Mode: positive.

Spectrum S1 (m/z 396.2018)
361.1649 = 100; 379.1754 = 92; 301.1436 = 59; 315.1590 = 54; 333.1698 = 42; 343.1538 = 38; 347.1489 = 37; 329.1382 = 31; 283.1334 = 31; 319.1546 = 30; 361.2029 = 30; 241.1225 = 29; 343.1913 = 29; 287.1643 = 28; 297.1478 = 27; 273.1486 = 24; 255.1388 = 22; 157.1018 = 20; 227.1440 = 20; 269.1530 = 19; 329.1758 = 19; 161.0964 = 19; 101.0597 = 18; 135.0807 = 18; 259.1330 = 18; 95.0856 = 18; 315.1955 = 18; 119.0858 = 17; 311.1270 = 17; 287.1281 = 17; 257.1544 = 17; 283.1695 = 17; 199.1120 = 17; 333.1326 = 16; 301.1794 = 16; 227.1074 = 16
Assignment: The ion is C20H30NO7+. Estimated probability 1.00. Elutes at 7.1 min.
Peak formulas, by exact mass: 379.1754 C20H27O7+ (NH3 lost) | 361.1649 C20H25O6+ (H2O + NH3 lost) | 347.1489 C19H23O6+ (CH7NO lost) | 343.1538 C20H23O5+ (2 H2O + NH3 lost) | 333.1698 C19H25O5+ (CH5NO2 lost) | 333.1326 C18H21O6+ (C2H9NO lost) | 329.1382 C19H21O5+ (CH9NO2 lost) | 319.1546 C18H23O5+ (C2H7NO2 lost) | 315.1590 C19H23O4+ (CH7NO3 lost) | 301.1794 C19H25O3+ (CH5NO4 lost) | 301.1436 C18H21O4+ (C2H9NO3 lost) | 297.1478 C19H21O3+ (CH9NO4 lost) | 287.1643 C18H23O3+ (C2H7NO4 lost) | 287.1281 C17H19O4+ (C3H11NO3 lost) | 283.1695 C19H23O2+ (CH7NO5 lost) | 283.1334 C18H19O3+ (C2H11NO4 lost) | 273.1486 C17H21O3+ (C3H9NO4 lost) | 269.1530 C18H21O2+ (C2H9NO5 lost) | 259.1330 C16H19O3+ (C4H11NO4 lost) | 257.1544 C17H21O2+ (C3H9NO5 lost) | 255.1388 C17H19O2+ (C3H11NO5 lost) | 227.1440 C16H19O+ (C4H11NO6 lost) | 199.1120 C14H15O+ (C6H15NO6 lost) | 161.0964 C11H13O+ | 157.1018 C12H13+ | 135.0807 C9H11O+ | 119.0858 C9H11+ | 101.0597 C5H9O2+ | 95.0856 C7H11+

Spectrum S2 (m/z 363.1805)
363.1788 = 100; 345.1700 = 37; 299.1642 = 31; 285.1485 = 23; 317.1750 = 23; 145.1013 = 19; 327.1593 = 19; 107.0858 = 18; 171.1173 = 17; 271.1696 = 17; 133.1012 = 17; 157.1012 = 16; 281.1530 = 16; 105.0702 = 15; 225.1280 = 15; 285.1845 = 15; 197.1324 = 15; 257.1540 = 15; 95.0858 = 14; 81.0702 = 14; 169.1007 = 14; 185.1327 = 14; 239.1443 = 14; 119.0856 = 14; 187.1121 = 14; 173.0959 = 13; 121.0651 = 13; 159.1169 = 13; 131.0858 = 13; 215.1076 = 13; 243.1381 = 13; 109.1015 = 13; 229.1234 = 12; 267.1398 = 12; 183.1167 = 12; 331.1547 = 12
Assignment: The ion is C20H27O6+. Estimated probability 1.00. Elutes at 7.4 min.
Peak formulas, by exact mass: 363.1788 precursor | 345.1700 C20H25O5+ (H2O lost) | 331.1547 C19H23O5+ (CH4O lost) | 327.1593 C20H23O4+ (2 H2O lost) | 317.1750 C19H25O4+ (CH2O2 lost) | 299.1642 C19H23O3+ (CH2O2 + H2O lost) | 285.1845 C19H25O2+ (CH2O4 lost) | 285.1485 C18H21O3+ (C2H6O3 lost) | 281.1530 C19H21O2+ (CH6O4 lost) | 271.1696 C18H23O2+ (C2H4O4 lost) | 257.1540 C17H21O2+ (C3H6O4 lost) | 243.1381 C16H19O2+ (C4H8O4 lost) | 239.1443 C17H19O+ (C3H8O5 lost) | 229.1234 C15H17O2+ (C5H10O4 lost) | 225.1280 C16H17O+ (C4H10O5 lost) | 215.1076 C14H15O2+ (C6H12O4 lost) | 197.1324 C15H17+ (C5H10O6 lost) | 187.1121 C13H15O+ (C7H12O5 lost) | 185.1327 C14H17+ (C6H10O6 lost) | 183.1167 C14H15+ (C6H12O6 lost) | 173.0959 C12H13O+ (C8H14O5 lost) | 171.1173 C13H15+ (C7H12O6 lost) | 169.1007 C13H13+ (C7H14O6 lost) | 159.1169 C12H15+ | 157.1012 C12H13+ | 145.1013 C11H13+ | 133.1012 C10H13+ | 131.0858 C10H11+ | 121.0651 C8H9O+ | 119.0856 C9H11+ | 109.1015 C8H13+ | 107.0858 C8H11+ | 105.0702 C8H9+ | 95.0858 C7H11+ | 81.0702 C6H9+

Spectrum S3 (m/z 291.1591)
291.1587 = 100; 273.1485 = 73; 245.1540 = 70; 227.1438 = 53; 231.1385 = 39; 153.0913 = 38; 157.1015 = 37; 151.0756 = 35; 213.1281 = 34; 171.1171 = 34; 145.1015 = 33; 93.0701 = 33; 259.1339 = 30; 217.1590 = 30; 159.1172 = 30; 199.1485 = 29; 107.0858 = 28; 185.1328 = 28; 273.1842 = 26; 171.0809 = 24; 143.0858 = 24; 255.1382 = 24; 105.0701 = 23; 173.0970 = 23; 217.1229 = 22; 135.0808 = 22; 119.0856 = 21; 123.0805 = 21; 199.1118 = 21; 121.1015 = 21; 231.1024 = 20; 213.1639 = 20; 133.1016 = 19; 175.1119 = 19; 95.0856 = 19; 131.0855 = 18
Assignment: The ion is C17H23O4+. Estimated probability 1.00. Elutes at 7.6 min.
Peak formulas, by exact mass: 291.1587 precursor | 273.1485 C17H21O3+ (H2O lost) | 259.1339 C16H19O3+ (CH4O lost) | 255.1382 C17H19O2+ (2 H2O lost) | 245.1540 C16H21O2+ (CH2O2 lost) | 231.1385 C15H19O2+ (C2H4O2 lost) | 231.1024 C14H15O3+ (C3H8O lost) | 227.1438 C16H19O+ (CH2O2 + H2O lost) | 217.1590 C15H21O+ (C2H2O3 lost) | 217.1229 C14H17O2+ (C3H6O2 lost) | 213.1639 C16H21+ (CH2O4 lost) | 213.1281 C15H17O+ (C2H6O3 lost) | 199.1485 C15H19+ (C2H4O4 lost) | 199.1118 C14H15O+ (C3H8O3 lost) | 185.1328 C14H17+ (C3H6O4 lost) | 175.1119 C12H15O+ (C5H8O3 lost) | 173.0970 C12H13O+ (C5H10O3 lost) | 171.1171 C13H15+ (C4H8O4 lost) | 171.0809 C12H11O+ (C5H12O3 lost) | 159.1172 C12H15+ (C5H8O4 lost) | 157.1015 C12H13+ (C5H10O4 lost) | 153.0913 C9H13O2+ (C8H10O2 lost) | 151.0756 C9H11O2+ (C8H12O2 lost) | 145.1015 C11H13+ (C6H10O4 lost) | 143.0858 C11H11+ (C6H12O4 lost) | 135.0808 C9H11O+ (C8H12O3 lost) | 133.1016 C10H13+ (C7H10O4 lost) | 131.0855 C10H11+ (C7H12O4 lost) | 123.0805 C8H11O+ (C9H12O3 lost) | 121.1015 C9H13+ (C8H10O4 lost) | 119.0856 C9H11+ (C8H12O4 lost) | 107.0858 C8H11+ (C9H12O4 lost) | 105.0701 C8H9+ (C9H14O4 lost) | 95.0856 C7H11+ (C10H12O4 lost) | 93.0701 C7H9+ (C10H14O4 lost)

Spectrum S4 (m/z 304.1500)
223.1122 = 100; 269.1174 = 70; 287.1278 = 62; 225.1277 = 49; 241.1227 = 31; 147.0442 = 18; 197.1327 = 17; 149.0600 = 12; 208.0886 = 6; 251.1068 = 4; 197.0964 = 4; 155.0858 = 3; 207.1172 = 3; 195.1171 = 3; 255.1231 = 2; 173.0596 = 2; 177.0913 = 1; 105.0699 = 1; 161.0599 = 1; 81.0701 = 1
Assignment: No confident match or formula. Elutes at 7.4 min.

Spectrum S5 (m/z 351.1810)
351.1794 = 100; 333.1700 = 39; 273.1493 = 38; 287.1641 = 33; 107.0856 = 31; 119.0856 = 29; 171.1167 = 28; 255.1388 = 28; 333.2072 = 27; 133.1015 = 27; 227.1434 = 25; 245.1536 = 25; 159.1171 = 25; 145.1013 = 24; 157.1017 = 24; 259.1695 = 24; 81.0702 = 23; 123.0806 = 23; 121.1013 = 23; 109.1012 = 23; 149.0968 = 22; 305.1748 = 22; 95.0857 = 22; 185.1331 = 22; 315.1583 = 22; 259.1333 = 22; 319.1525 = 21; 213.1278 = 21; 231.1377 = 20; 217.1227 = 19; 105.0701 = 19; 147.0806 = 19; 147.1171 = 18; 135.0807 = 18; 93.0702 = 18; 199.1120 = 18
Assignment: The ion is C19H27O6+. Estimated probability 1.00. Elutes at 7.4 min.
Peak formulas, by exact mass: 351.1794 precursor | 333.1700 C19H25O5+ (H2O lost) | 305.1748 C18H25O4+ (CH2O2 lost) | 287.1641 C18H23O3+ (CH2O2 + H2O lost) | 273.1493 C17H21O3+ (C2H6O3 lost) | 259.1695 C17H23O2+ (C2H4O4 lost) | 259.1333 C16H19O3+ (C3H8O3 lost) | 255.1388 C17H19O2+ (C2H8O4 lost) | 245.1536 C16H21O2+ (C3H6O4 lost) | 231.1377 C15H19O2+ (C4H8O4 lost) | 227.1434 C16H19O+ (C3H8O5 lost) | 217.1227 C14H17O2+ (C5H10O4 lost) | 213.1278 C15H17O+ (C4H10O5 lost) | 199.1120 C14H15O+ (C5H12O5 lost) | 185.1331 C14H17+ (C5H10O6 lost) | 171.1167 C13H15+ (C6H12O6 lost) | 159.1171 C12H15+ (C7H12O6 lost) | 157.1017 C12H13+ (C7H14O6 lost) | 149.0968 C10H13O+ | 147.1171 C11H15+ | 147.0806 C10H11O+ | 145.1013 C11H13+ | 135.0807 C9H11O+ | 133.1015 C10H13+ | 123.0806 C8H11O+ | 121.1013 C9H13+ | 119.0856 C9H11+ | 109.1012 C8H13+ | 107.0856 C8H11+ | 105.0701 C8H9+ | 95.0857 C7H11+ | 93.0702 C7H9+ | 81.0702 C6H9+

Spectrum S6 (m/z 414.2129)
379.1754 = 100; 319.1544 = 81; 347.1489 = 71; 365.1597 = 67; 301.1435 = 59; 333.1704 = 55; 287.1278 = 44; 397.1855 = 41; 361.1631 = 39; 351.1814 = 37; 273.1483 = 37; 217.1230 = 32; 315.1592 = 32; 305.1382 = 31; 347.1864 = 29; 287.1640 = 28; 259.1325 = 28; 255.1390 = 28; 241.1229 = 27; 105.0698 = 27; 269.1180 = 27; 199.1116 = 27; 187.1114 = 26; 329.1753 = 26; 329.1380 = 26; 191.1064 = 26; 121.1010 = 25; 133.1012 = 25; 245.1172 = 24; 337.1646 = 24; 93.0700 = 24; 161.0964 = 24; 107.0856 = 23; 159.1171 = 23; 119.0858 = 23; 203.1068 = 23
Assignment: Likely formula C20H28O8 ([M+NH4]+, ion C20H32NO8+). Estimated probability 0.95. Elutes at 7.4 min.
Peak formulas, by exact mass: 397.1855 C20H29O8+ (NH3 lost) | 379.1754 C20H27O7+ (H2O + NH3 lost) | 365.1597 C19H25O7+ (CH7NO lost) | 351.1814 C19H27O6+ (CH5NO2 lost) | 347.1489 C19H23O6+ (CH9NO2 lost) | 337.1646 C18H25O6+ (C2H7NO2 lost) | 333.1704 C19H25O5+ (CH7NO3 lost) | 329.1380 C19H21O5+ (CH11NO3 lost) | 319.1544 C18H23O5+ (C2H9NO3 lost) | 315.1592 C19H23O4+ (CH9NO4 lost) | 305.1382 C17H21O5+ (C3H11NO3 lost) | 301.1435 C18H21O4+ (C2H11NO4 lost) | 287.1640 C18H23O3+ (C2H9NO5 lost) | 287.1278 C17H19O4+ (C3H13NO4 lost) | 273.1483 C17H21O3+ (C3H11NO5 lost) | 269.1180 C17H17O3+ (C3H15NO5 lost) | 255.1390 C17H19O2+ (C3H13NO6 lost) | 217.1230 C14H17O2+ (C6H15NO6 lost) | 203.1068 C13H15O2+ | 199.1116 C14H15O+ | 191.1064 C12H15O2+ | 187.1114 C13H15O+ | 161.0964 C11H13O+ | 159.1171 C12H15+ | 133.1012 C10H13+ | 121.1010 C9H13+ | 119.0858 C9H11+ | 107.0856 C8H11+ | 105.0698 C8H9+ | 93.0700 C7H9+

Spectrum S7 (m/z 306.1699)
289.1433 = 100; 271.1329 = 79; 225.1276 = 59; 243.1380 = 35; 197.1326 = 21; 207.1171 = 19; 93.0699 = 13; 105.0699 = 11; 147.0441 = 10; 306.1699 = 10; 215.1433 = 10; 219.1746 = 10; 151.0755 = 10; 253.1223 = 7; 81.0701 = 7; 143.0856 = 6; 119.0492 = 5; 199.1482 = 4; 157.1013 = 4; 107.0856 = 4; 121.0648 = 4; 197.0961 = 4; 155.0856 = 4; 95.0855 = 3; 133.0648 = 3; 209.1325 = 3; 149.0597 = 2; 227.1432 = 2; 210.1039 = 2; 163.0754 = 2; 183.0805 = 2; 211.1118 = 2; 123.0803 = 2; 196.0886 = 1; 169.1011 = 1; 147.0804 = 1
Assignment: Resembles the [M+NH4]+ spectrum of 11a-Hydroxy-4,4,9-trimethyl-9-vinyl-1,2,3,4,9,10,11,11a-octahydrodibenzo[c,e]oxepine-5,7-dione (C=CC1(C)C=C2C(=O)OC(=O)C3=C(CCCC3(C)C)C2(O)CC1, m/z 334.2013); the precursor differs by -C2H4. 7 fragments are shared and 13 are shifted. Ion C17H24NO4+, neutral C17H20O4. The link is tentative. Elutes at 7.3 min.
Peak formulas, by exact mass: 306.1699 precursor | 289.1433 C17H21O4+ (NH3 lost) | 271.1329 C17H19O3+ (H2O + NH3 lost) | 253.1223 C17H17O2+ (2 H2O + NH3 lost) | 243.1380 C16H19O2+ (CH5NO2 lost) | 227.1432 C16H19O+ (CH5NO3 lost) | 225.1276 C16H17O+ (CH7NO3 lost) | 211.1118 C15H15O+ (C2H9NO3 lost) | 207.1171 C16H15+ (CH9NO4 lost) | 197.1326 C15H17+ (C2H7NO4 lost) | 197.0961 C14H13O+ (C3H11NO3 lost) | 169.1011 C13H13+ (C4H11NO4 lost) | 157.1013 C12H13+ (C5H11NO4 lost) | 155.0856 C12H11+ (C5H13NO4 lost) | 143.0856 C11H11+ (C6H13NO4 lost) | 107.0856 C8H11+ (C9H13NO4 lost) | 105.0699 C8H9+ | 93.0699 C7H9+

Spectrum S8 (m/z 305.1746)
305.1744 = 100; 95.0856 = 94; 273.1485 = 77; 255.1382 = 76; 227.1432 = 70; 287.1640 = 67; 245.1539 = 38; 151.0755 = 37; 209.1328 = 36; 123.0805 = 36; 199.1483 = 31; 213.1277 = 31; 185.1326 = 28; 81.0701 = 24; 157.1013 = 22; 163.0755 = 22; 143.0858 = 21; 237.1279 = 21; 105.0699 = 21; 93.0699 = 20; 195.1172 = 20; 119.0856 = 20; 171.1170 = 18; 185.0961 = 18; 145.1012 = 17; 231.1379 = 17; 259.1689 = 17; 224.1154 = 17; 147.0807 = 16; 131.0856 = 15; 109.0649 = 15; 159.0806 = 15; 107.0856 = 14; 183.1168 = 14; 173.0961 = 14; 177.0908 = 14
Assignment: The ion is C18H25O4+. Estimated probability 1.00. Elutes at 7.6 min.
Peak formulas, by exact mass: 305.1744 precursor | 287.1640 C18H23O3+ (H2O lost) | 273.1485 C17H21O3+ (CH4O lost) | 259.1689 C17H23O2+ (CH2O2 lost) | 255.1382 C17H19O2+ (CH6O2 lost) | 245.1539 C16H21O2+ (C2H4O2 lost) | 237.1279 C17H17O+ (CH8O3 lost) | 231.1379 C15H19O2+ (C3H6O2 lost) | 227.1432 C16H19O+ (C2H6O3 lost) | 213.1277 C15H17O+ (C3H8O3 lost) | 209.1328 C16H17+ (C2H8O4 lost) | 199.1483 C15H19+ (C3H6O4 lost) | 195.1172 C15H15+ (C3H10O4 lost) | 185.1326 C14H17+ (C4H8O4 lost) | 185.0961 C13H13O+ (C5H12O3 lost) | 183.1168 C14H15+ (C4H10O4 lost) | 177.0908 C11H13O2+ (C7H12O2 lost) | 173.0961 C12H13O+ (C6H12O3 lost) | 171.1170 C13H15+ (C5H10O4 lost) | 163.0755 C10H11O2+ (C8H14O2 lost) | 159.0806 C11H11O+ (C7H14O3 lost) | 157.1013 C12H13+ (C6H12O4 lost) | 151.0755 C9H11O2+ (C9H14O2 lost) | 147.0807 C10H11O+ (C8H14O3 lost) | 145.1012 C11H13+ (C7H12O4 lost) | 143.0858 C11H11+ (C7H14O4 lost) | 131.0856 C10H11+ (C8H14O4 lost) | 123.0805 C8H11O+ (C10H14O3 lost) | 119.0856 C9H11+ (C9H14O4 lost) | 109.0649 C7H9O+ (C11H16O3 lost) | 107.0856 C8H11+ (C10H14O4 lost) | 105.0699 C8H9+ | 95.0856 C7H11+ | 93.0699 C7H9+ | 81.0701 C6H9+

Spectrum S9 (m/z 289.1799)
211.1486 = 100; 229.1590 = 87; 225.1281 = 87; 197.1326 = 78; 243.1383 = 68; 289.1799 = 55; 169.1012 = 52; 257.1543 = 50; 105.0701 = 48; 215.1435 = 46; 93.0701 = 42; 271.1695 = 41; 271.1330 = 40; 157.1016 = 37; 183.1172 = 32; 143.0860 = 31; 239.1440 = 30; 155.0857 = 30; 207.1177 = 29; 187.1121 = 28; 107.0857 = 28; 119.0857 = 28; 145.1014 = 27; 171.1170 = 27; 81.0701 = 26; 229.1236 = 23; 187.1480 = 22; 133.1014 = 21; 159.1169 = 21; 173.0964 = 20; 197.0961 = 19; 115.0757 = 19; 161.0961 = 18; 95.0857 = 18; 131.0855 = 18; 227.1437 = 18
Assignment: The ion is C18H25O3+. Estimated probability 1.00. Elutes at 7.4 min.
Peak formulas, by exact mass: 289.1799 precursor | 271.1695 C18H23O2+ (H2O lost) | 257.1543 C17H21O2+ (CH4O lost) | 243.1383 C16H19O2+ (C2H6O lost) | 239.1440 C17H19O+ (CH6O2 lost) | 229.1590 C16H21O+ (C2H4O2 lost) | 229.1236 C15H17O2+ (C3H8O lost) | 227.1437 C16H19O+ (C2H6O2 lost) | 225.1281 C16H17O+ (C2H8O2 lost) | 215.1435 C15H19O+ (C3H6O2 lost) | 211.1486 C16H19+ (C2H6O3 lost) | 207.1177 C16H15+ (C2H10O3 lost) | 197.1326 C15H17+ (C3H8O3 lost) | 187.1480 C14H19+ (C4H6O3 lost) | 187.1121 C13H15O+ (C5H10O2 lost) | 183.1172 C14H15+ (C4H10O3 lost) | 173.0964 C12H13O+ (C6H12O2 lost) | 171.1170 C13H15+ (C5H10O3 lost) | 169.1012 C13H13+ (C5H12O3 lost) | 161.0961 C11H13O+ (C7H12O2 lost) | 159.1169 C12H15+ (C6H10O3 lost) | 157.1016 C12H13+ (C6H12O3 lost) | 155.0857 C12H11+ (C6H14O3 lost) | 145.1014 C11H13+ (C7H12O3 lost) | 143.0860 C11H11+ (C7H14O3 lost) | 133.1014 C10H13+ (C8H12O3 lost) | 131.0855 C10H11+ (C8H14O3 lost) | 119.0857 C9H11+ (C9H14O3 lost) | 115.0757 C6H11O2+ (C12H14O lost) | 107.0857 C8H11+ (C10H14O3 lost) | 105.0701 C8H9+ (C10H16O3 lost) | 95.0857 C7H11+ (C11H14O3 lost) | 93.0701 C7H9+ (C11H16O3 lost) | 81.0701 C6H9+

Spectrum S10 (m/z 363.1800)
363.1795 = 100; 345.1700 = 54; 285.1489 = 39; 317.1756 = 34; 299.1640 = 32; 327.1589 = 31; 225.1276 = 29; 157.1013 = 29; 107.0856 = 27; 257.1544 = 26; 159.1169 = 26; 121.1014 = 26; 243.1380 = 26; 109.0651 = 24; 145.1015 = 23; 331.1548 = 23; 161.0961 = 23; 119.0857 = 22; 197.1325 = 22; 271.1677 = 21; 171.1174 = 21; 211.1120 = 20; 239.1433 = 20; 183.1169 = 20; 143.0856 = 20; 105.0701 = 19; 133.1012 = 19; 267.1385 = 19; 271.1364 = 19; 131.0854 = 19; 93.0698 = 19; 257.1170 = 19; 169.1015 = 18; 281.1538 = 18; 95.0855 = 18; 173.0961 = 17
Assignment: Likely formula C20H26O6 ([M+H]+, ion C20H27O6+). Estimated probability 0.91. Elutes at 7.6 min.
Peak formulas, by exact mass: 363.1795 precursor | 345.1700 C20H25O5+ (H2O lost) | 331.1548 C19H23O5+ (CH4O lost) | 327.1589 C20H23O4+ (2 H2O lost) | 317.1756 C19H25O4+ (CH2O2 lost) | 299.1640 C19H23O3+ (CH2O2 + H2O lost) | 285.1489 C18H21O3+ (C2H6O3 lost) | 281.1538 C19H21O2+ (CH6O4 lost) | 267.1385 C18H19O2+ (C2H8O4 lost) | 257.1544 C17H21O2+ (C3H6O4 lost) | 257.1170 C16H17O3+ (C4H10O3 lost) | 243.1380 C16H19O2+ (C4H8O4 lost) | 239.1433 C17H19O+ (C3H8O5 lost) | 225.1276 C16H17O+ (C4H10O5 lost) | 211.1120 C15H15O+ (C5H12O5 lost) | 197.1325 C15H17+ (C5H10O6 lost) | 183.1169 C14H15+ (C6H12O6 lost) | 173.0961 C12H13O+ (C8H14O5 lost) | 171.1174 C13H15+ (C7H12O6 lost) | 169.1015 C13H13+ (C7H14O6 lost) | 161.0961 C11H13O+ | 159.1169 C12H15+ | 157.1013 C12H13+ | 145.1015 C11H13+ | 143.0856 C11H11+ | 133.1012 C10H13+ | 131.0854 C10H11+ | 121.1014 C9H13+ | 119.0857 C9H11+ | 109.0651 C7H9O+ | 107.0856 C8H11+ | 105.0701 C8H9+ | 95.0855 C7H11+ | 93.0698 C7H9+

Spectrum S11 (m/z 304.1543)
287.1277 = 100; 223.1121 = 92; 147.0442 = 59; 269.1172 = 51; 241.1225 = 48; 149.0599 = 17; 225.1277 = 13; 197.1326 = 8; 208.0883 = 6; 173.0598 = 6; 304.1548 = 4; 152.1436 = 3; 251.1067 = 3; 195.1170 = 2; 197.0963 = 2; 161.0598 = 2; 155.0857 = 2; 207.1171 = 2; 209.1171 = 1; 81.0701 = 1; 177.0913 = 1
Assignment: Likely formula C17H18O4 ([M+NH4]+, ion C17H22NO4+). Estimated probability 0.96. Elutes at 7.5 min.
Peak formulas, by exact mass: 304.1548 precursor | 287.1277 C17H19O4+ (NH3 lost) | 269.1172 C17H17O3+ (H2O + NH3 lost) | 241.1225 C16H17O2+ (CH5NO2 lost) | 225.1277 C16H17O+ (CH5NO3 lost) | 223.1121 C16H15O+ (CH7NO3 lost) | 197.1326 C15H17+ (C2H5NO4 lost) | 173.0598 C11H9O2+ (C6H13NO2 lost) | 149.0599 C9H9O2+ (C8H13NO2 lost) | 147.0442 C9H7O2+ (C8H15NO2 lost)

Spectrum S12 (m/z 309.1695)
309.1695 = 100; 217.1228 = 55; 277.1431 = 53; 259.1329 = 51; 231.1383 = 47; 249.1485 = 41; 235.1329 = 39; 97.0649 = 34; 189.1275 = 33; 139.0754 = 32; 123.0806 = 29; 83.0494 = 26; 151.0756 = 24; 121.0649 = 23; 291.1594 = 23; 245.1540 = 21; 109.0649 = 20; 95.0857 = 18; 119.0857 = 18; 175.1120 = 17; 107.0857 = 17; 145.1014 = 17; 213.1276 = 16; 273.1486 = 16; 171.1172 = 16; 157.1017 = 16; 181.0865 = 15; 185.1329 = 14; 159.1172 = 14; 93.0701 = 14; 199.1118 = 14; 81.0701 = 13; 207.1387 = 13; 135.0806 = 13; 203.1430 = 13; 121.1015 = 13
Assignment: The ion is C17H25O5+. Estimated probability 0.99. Elutes at 7.3 min.
Peak formulas, by exact mass: 309.1695 precursor | 291.1594 C17H23O4+ (H2O lost) | 277.1431 C16H21O4+ (CH4O lost) | 273.1486 C17H21O3+ (2 H2O lost) | 259.1329 C16H19O3+ (CH6O2 lost) | 249.1485 C15H21O3+ (C2H4O2 lost) | 245.1540 C16H21O2+ (CH2O2 + H2O lost) | 235.1329 C14H19O3+ (C3H6O2 lost) | 231.1383 C15H19O2+ (C2H6O3 lost) | 217.1228 C14H17O2+ (C3H8O3 lost) | 213.1276 C15H17O+ (C2H8O4 lost) | 207.1387 C13H19O2+ (C4H6O3 lost) | 203.1430 C14H19O+ (C3H6O4 lost) | 199.1118 C14H15O+ (C3H10O4 lost) | 189.1275 C13H17O+ (C4H8O4 lost) | 185.1329 C14H17+ (C3H8O5 lost) | 181.0865 C10H13O3+ (C7H12O2 lost) | 175.1120 C12H15O+ (C5H10O4 lost) | 171.1172 C13H15+ (C4H10O5 lost) | 159.1172 C12H15+ (C5H10O5 lost) | 157.1017 C12H13+ (C5H12O5 lost) | 151.0756 C9H11O2+ (C8H14O3 lost) | 145.1014 C11H13+ (C6H12O5 lost) | 139.0754 C8H11O2+ (C9H14O3 lost) | 135.0806 C9H11O+ (C8H14O4 lost) | 123.0806 C8H11O+ (C9H14O4 lost) | 121.1015 C9H13+ (C8H12O5 lost) | 121.0649 C8H9O+ (C9H16O4 lost) | 119.0857 C9H11+ (C8H14O5 lost) | 109.0649 C7H9O+ | 107.0857 C8H11+ | 97.0649 C6H9O+ | 95.0857 C7H11+ | 93.0701 C7H9+ | 83.0494 C5H7O+ | 81.0701 C6H9+

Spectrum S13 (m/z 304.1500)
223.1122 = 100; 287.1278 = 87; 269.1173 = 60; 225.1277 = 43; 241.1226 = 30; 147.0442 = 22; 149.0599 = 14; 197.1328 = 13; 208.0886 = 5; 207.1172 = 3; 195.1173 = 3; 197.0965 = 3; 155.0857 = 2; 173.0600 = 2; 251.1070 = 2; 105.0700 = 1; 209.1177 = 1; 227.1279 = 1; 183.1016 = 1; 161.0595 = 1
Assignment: No annotation. Elutes at 7.2 min.

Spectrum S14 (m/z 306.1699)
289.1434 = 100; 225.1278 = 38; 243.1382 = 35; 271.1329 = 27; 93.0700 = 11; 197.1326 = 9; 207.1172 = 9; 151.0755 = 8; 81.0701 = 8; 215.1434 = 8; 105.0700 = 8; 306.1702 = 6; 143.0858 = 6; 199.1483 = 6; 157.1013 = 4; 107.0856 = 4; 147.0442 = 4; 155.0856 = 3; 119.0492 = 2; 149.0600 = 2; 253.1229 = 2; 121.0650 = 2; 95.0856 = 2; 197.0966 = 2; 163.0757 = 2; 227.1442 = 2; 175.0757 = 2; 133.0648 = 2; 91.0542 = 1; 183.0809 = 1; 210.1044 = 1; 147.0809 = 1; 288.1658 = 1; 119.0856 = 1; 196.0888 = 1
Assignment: Level 3: related to the [M+NH4]+ ion of 11a-Hydroxy-4,4,9-trimethyl-9-vinyl-1,2,3,4,9,10,11,11a-octahydrodibenzo[c,e]oxepine-5,7-dione, C=CC1(C)C=C2C(=O)OC(=O)C3=C(CCCC3(C)C)C2(O)CC1, with -C2H4 (-28.0313 Da). 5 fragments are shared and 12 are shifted. So [M+NH4]+ of C17H20O4. Treat the relationship as a lead only. Elutes at 7.2 min.
Peak formulas, by exact mass: 306.1702 precursor | 289.1434 C17H21O4+ (NH3 lost) | 271.1329 C17H19O3+ (H2O + NH3 lost) | 253.1229 C17H17O2+ (2 H2O + NH3 lost) | 243.1382 C16H19O2+ (CH5NO2 lost) | 227.1442 C16H19O+ (CH5NO3 lost) | 225.1278 C16H17O+ (CH7NO3 lost) | 207.1172 C16H15+ (CH9NO4 lost) | 197.1326 C15H17+ (C2H7NO4 lost) | 197.0966 C14H13O+ (C3H11NO3 lost) | 157.1013 C12H13+ (C5H11NO4 lost) | 155.0856 C12H11+ (C5H13NO4 lost) | 143.0858 C11H11+ (C6H13NO4 lost) | 119.0856 C9H11+ (C8H13NO4 lost) | 107.0856 C8H11+ (C9H13NO4 lost) | 105.0700 C8H9+ | 93.0700 C7H9+ | 91.0542 C7H7+

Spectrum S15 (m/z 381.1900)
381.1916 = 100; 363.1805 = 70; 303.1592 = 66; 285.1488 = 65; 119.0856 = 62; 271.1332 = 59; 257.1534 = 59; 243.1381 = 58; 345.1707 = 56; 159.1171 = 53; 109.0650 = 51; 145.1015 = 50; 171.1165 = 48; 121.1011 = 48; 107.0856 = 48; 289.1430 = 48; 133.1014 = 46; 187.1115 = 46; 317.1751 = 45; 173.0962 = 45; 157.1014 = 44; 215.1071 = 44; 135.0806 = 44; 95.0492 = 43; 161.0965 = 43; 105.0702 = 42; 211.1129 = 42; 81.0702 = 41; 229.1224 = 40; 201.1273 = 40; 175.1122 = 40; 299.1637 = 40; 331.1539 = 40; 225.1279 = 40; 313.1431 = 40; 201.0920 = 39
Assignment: Likely formula C20H28O7 ([M+H]+, ion C20H29O7+). Estimated probability 0.95. Elutes at 7.3 min.
Peak formulas, by exact mass: 381.1916 precursor | 363.1805 C20H27O6+ (H2O lost) | 345.1707 C20H25O5+ (2 H2O lost) | 331.1539 C19H23O5+ (CH6O2 lost) | 317.1751 C19H25O4+ (CH2O2 + H2O lost) | 313.1431 C19H21O4+ (CH8O3 lost) | 303.1592 C18H23O4+ (C2H6O3 lost) | 299.1637 C19H23O3+ (CH6O4 lost) | 289.1430 C17H21O4+ (C3H8O3 lost) | 285.1488 C18H21O3+ (C2H8O4 lost) | 271.1332 C17H19O3+ (C3H10O4 lost) | 257.1534 C17H21O2+ (C3H8O5 lost) | 243.1381 C16H19O2+ (C4H10O5 lost) | 229.1224 C15H17O2+ (C5H12O5 lost) | 215.1071 C14H15O2+ (C6H14O5 lost) | 201.1273 C14H17O+ (C6H12O6 lost) | 201.0920 C13H13O2+ (C7H16O5 lost) | 187.1115 C13H15O+ (C7H14O6 lost) | 175.1122 C12H15O+ | 173.0962 C12H13O+ | 171.1165 C13H15+ | 161.0965 C11H13O+ | 159.1171 C12H15+ | 157.1014 C12H13+ | 145.1015 C11H13+ | 135.0806 C9H11O+ | 133.1014 C10H13+ | 121.1011 C9H13+ | 119.0856 C9H11+ | 109.0650 C7H9O+ | 107.0856 C8H11+ | 105.0702 C8H9+ | 95.0492 C6H7O+ | 81.0702 C6H9+

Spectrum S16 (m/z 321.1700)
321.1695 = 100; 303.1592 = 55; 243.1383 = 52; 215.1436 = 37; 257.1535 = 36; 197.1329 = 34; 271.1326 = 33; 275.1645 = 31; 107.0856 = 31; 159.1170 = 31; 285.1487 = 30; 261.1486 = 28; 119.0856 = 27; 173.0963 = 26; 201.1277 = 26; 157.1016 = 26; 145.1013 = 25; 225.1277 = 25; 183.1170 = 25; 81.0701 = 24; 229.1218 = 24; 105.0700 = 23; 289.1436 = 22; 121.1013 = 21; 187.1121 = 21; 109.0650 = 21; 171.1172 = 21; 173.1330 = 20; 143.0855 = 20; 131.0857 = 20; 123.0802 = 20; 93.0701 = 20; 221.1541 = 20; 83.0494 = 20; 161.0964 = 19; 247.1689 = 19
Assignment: The ion is C18H25O5+. Estimated probability 1.00. Elutes at 7.2 min.
Peak formulas, by exact mass: 321.1695 precursor | 303.1592 C18H23O4+ (H2O lost) | 289.1436 C17H21O4+ (CH4O lost) | 285.1487 C18H21O3+ (2 H2O lost) | 275.1645 C17H23O3+ (CH2O2 lost) | 271.1326 C17H19O3+ (CH6O2 lost) | 261.1486 C16H21O3+ (C2H4O2 lost) | 257.1535 C17H21O2+ (CH2O2 + H2O lost) | 247.1689 C16H23O2+ (C2H2O3 lost) | 243.1383 C16H19O2+ (C2H6O3 lost) | 229.1218 C15H17O2+ (C3H8O3 lost) | 225.1277 C16H17O+ (C2H8O4 lost) | 221.1541 C14H21O2+ (C4H4O3 lost) | 215.1436 C15H19O+ (C3H6O4 lost) | 201.1277 C14H17O+ (C4H8O4 lost) | 197.1329 C15H17+ (C3H8O5 lost) | 187.1121 C13H15O+ (C5H10O4 lost) | 183.1170 C14H15+ (C4H10O5 lost) | 173.1330 C13H17+ (C5H8O5 lost) | 173.0963 C12H13O+ (C6H12O4 lost) | 171.1172 C13H15+ (C5H10O5 lost) | 161.0964 C11H13O+ (C7H12O4 lost) | 159.1170 C12H15+ (C6H10O5 lost) | 157.1016 C12H13+ (C6H12O5 lost) | 145.1013 C11H13+ (C7H12O5 lost) | 143.0855 C11H11+ (C7H14O5 lost) | 131.0857 C10H11+ (C8H14O5 lost) | 123.0802 C8H11O+ (C10H14O4 lost) | 121.1013 C9H13+ | 119.0856 C9H11+ | 109.0650 C7H9O+ | 107.0856 C8H11+ | 105.0700 C8H9+ | 93.0701 C7H9+ | 83.0494 C5H7O+ | 81.0701 C6H9+

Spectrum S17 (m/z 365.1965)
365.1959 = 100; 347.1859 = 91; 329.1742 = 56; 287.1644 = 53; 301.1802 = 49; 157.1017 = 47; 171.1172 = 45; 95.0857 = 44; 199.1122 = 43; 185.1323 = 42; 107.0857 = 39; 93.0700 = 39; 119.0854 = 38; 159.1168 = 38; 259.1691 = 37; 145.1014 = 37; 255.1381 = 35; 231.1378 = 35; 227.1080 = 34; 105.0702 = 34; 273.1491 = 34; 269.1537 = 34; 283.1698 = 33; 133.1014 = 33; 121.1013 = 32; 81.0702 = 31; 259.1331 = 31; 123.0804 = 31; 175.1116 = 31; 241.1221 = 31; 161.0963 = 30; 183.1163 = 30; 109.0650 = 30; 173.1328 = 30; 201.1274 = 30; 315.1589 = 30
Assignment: Likely formula C20H28O6 ([M+H]+, ion C20H29O6+). Estimated probability 0.93. Elutes at 7.6 min.
Peak formulas, by exact mass: 365.1959 precursor | 347.1859 C20H27O5+ (H2O lost) | 329.1742 C20H25O4+ (2 H2O lost) | 315.1589 C19H23O4+ (CH6O2 lost) | 301.1802 C19H25O3+ (CH2O2 + H2O lost) | 287.1644 C18H23O3+ (C2H6O3 lost) | 283.1698 C19H23O2+ (CH6O4 lost) | 273.1491 C17H21O3+ (C3H8O3 lost) | 269.1537 C18H21O2+ (C2H8O4 lost) | 259.1691 C17H23O2+ (C3H6O4 lost) | 259.1331 C16H19O3+ (C4H10O3 lost) | 255.1381 C17H19O2+ (C3H10O4 lost) | 231.1378 C15H19O2+ (C5H10O4 lost) | 201.1274 C14H17O+ (C6H12O5 lost) | 199.1122 C14H15O+ (C6H14O5 lost) | 185.1323 C14H17+ (C6H12O6 lost) | 183.1163 C14H15+ (C6H14O6 lost) | 175.1116 C12H15O+ (C8H14O5 lost) | 173.1328 C13H17+ (C7H12O6 lost) | 171.1172 C13H15+ (C7H14O6 lost) | 161.0963 C11H13O+ | 159.1168 C12H15+ | 157.1017 C12H13+ | 145.1014 C11H13+ | 133.1014 C10H13+ | 123.0804 C8H11O+ | 121.1013 C9H13+ | 119.0854 C9H11+ | 109.0650 C7H9O+ | 107.0857 C8H11+ | 105.0702 C8H9+ | 95.0857 C7H11+ | 93.0700 C7H9+ | 81.0702 C6H9+

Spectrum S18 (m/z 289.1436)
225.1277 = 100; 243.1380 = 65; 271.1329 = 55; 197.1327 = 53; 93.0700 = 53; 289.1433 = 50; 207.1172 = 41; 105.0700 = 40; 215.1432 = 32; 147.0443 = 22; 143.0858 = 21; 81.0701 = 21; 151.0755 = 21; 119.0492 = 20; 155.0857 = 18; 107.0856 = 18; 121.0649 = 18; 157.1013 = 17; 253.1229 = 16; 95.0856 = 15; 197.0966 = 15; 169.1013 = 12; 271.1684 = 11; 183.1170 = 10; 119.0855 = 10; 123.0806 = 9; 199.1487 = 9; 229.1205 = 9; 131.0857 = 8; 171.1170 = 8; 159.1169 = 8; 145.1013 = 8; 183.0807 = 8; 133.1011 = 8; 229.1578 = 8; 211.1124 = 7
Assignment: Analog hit: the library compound | CC1C(=O)OC2C3=C(CO)C(=O)C=CC3(C)CCC12 | [M+H]+ | delta +26.0157 | +C2H2. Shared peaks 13, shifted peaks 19. Likely C17H20O4, observed as [M+H]+. The formula is firmer than the structure. Co-elutes with S15, which gives this ion as a fragment: possibly formed in the source. Elutes at 7.3 min.
Peak formulas, by exact mass: 289.1433 precursor | 271.1329 C17H19O3+ (H2O lost) | 253.1229 C17H17O2+ (2 H2O lost) | 243.1380 C16H19O2+ (CH2O2 lost) | 225.1277 C16H17O+ (CH2O2 + H2O lost) | 215.1432 C15H19O+ (C2H2O3 lost) | 211.1124 C15H15O+ (C2H6O3 lost) | 207.1172 C16H15+ (CH6O4 lost) | 199.1487 C15H19+ (C2H2O4 lost) | 197.1327 C15H17+ (C2H4O4 lost) | 197.0966 C14H13O+ (C3H8O3 lost) | 183.1170 C14H15+ (C3H6O4 lost) | 171.1170 C13H15+ (C4H6O4 lost) | 169.1013 C13H13+ (C4H8O4 lost) | 159.1169 C12H15+ (C5H6O4 lost) | 157.1013 C12H13+ (C5H8O4 lost) | 155.0857 C12H11+ (C5H10O4 lost) | 145.1013 C11H13+ (C6H8O4 lost) | 143.0858 C11H11+ (C6H10O4 lost) | 133.1011 C10H13+ (C7H8O4 lost) | 131.0857 C10H11+ (C7H10O4 lost) | 121.0649 C8H9O+ (C9H12O3 lost) | 119.0855 C9H11+ (C8H10O4 lost) | 119.0492 C8H7O+ (C9H14O3 lost) | 107.0856 C8H11+ (C9H10O4 lost) | 105.0700 C8H9+ (C9H12O4 lost) | 93.0700 C7H9+ (C10H12O4 lost) | 81.0701 C6H9+

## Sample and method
Organism listed for the study: Coral reef
Study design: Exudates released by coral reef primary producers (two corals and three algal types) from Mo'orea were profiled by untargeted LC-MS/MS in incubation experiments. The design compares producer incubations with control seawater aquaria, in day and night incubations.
Sample: material: seawater exudate (dissolved organic matter); setting: coral reef, Mo'orea (mesocosm incubation)
Title: IIN - Coral Reef Metabolites Moorea
Accession: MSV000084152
